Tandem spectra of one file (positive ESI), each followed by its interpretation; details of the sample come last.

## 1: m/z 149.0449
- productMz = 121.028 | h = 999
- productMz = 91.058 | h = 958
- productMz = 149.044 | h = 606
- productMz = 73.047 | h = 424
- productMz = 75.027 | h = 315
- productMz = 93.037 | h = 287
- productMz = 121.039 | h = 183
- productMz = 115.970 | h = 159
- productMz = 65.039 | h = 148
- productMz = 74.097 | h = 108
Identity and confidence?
Unknown. It comes off at 250 s.

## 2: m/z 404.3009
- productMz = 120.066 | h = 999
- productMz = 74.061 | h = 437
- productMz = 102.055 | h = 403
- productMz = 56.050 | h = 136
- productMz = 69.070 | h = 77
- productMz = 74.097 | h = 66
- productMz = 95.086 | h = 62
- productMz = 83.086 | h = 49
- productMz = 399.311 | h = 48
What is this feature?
Likely formula C21H41NO6 ([M+H]+, ion C21H42NO6+). Confidence 0.96. It comes off at 254 s.
Annotated peaks: 56.050: C3H6N+; 69.070: C5H9+; 74.061: C3H8NO+; 74.097: C4H12N+; 83.086: C6H11+; 95.086: C7H11+; 102.055: C4H8NO2+; 120.066: C4H10NO3+

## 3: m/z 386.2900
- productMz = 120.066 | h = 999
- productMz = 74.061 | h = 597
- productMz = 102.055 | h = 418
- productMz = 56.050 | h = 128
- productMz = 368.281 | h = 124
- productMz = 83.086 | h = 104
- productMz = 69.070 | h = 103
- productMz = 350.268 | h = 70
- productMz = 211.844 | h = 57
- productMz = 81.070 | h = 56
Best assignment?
Likely formula C21H39NO5 ([M+H]+, ion C21H40NO5+). Likely class: Carboxylic acids and derivatives. Confidence 0.93. It comes off at 256 s.
Annotated peaks: 56.050: C3H6N+; 69.070: C5H9+; 74.061: C3H8NO+; 81.070: C6H9+; 83.086: C6H11+; 102.055: C4H8NO2+; 120.066: C4H10NO3+; 368.281: C21H38NO4+ (H2O lost)

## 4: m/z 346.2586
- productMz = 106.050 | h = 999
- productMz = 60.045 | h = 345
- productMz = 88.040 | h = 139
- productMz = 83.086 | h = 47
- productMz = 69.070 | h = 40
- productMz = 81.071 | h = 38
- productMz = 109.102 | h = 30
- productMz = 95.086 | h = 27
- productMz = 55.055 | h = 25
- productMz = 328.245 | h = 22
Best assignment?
Likely formula C18H35NO5 ([M+H]+, ion C18H36NO5+). Likely class: Carboxylic acids and derivatives. Confidence 0.99. It comes off at 262 s.
Annotated peaks: 60.045: C2H6NO+; 69.070: C5H9+; 83.086: C6H11+; 88.040: C3H6NO2+; 106.050: C3H8NO3+
Chance of each structure for C18H35NO5 [M+H]+: CCCCCCCCCCCCC(O)CC(=O)NC(CO)C(=O)O (in silico), p=0.09; O=C(CCCCCCCCCCCCCCO)NC(CO)C(=O)O (in silico), p=0.05; other, p=0.86

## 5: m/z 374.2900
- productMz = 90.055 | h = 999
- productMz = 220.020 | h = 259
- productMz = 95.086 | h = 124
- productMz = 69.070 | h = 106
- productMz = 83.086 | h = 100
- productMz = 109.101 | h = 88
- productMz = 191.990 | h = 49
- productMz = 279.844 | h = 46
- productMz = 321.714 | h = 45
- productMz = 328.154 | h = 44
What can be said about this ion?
Composition C20H40NO5+; not identified further. Confidence 0.92. It comes off at 267 s.
Annotated peaks: 69.070: C5H9+; 83.086: C6H11+; 90.055: C3H8NO2+; 95.086: C7H11+; 109.101: C8H13+

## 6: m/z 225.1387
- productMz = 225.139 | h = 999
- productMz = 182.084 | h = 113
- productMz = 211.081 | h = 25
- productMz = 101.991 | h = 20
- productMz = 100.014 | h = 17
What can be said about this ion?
Likely formula C15H16N2 ([M+H]+, ion C15H17N2+). Confidence 0.90. It comes off at 160 s.
Annotated peaks: 182.084: C12H10N2+•; 225.139: C15H17N2+ precursor

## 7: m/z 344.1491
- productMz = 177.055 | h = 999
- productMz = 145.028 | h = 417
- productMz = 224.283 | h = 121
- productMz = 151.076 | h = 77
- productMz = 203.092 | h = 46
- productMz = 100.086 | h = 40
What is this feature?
Composition C19H22NO5+; not identified further. Likely class: Cinnamic acids and derivatives. Confidence 1.00. It comes off at 205 s.
Annotated peaks: 145.028: C9H5O2+ (C10H17NO3 lost); 151.076: C9H11O2+ (C10H11NO3 lost); 177.055: C10H9O3+ (C9H13NO2 lost); 203.092: C9H15O5+ (C10H7N lost)

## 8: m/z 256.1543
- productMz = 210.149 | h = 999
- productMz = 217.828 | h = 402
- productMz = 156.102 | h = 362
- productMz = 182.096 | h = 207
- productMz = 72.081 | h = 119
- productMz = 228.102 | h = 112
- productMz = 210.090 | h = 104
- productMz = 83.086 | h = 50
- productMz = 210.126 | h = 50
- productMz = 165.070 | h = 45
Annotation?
Composition C13H22NO4+; not identified further. Likely class: Carboxylic acids and derivatives. Confidence 0.99. It comes off at 259 s.
Annotated peaks: 72.081: C4H10N+ (C9H12O4 lost); 83.086: C6H11+ (C7H11NO4 lost); 156.102: C8H14NO2+ (C5H8O2 lost); 210.149: C12H20NO2+ (CH2O2 lost)

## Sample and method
Organisms in the study include: Botrytis cinerea, Bacillus subtilis
Mass spectrometer: Q Exactive HF
Study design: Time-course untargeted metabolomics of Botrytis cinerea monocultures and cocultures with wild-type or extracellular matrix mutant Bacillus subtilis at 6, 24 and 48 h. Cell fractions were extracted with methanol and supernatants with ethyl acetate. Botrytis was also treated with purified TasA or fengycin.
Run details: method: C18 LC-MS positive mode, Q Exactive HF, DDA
Data set: Botrytis-Bacillus - Interaction
Keywords: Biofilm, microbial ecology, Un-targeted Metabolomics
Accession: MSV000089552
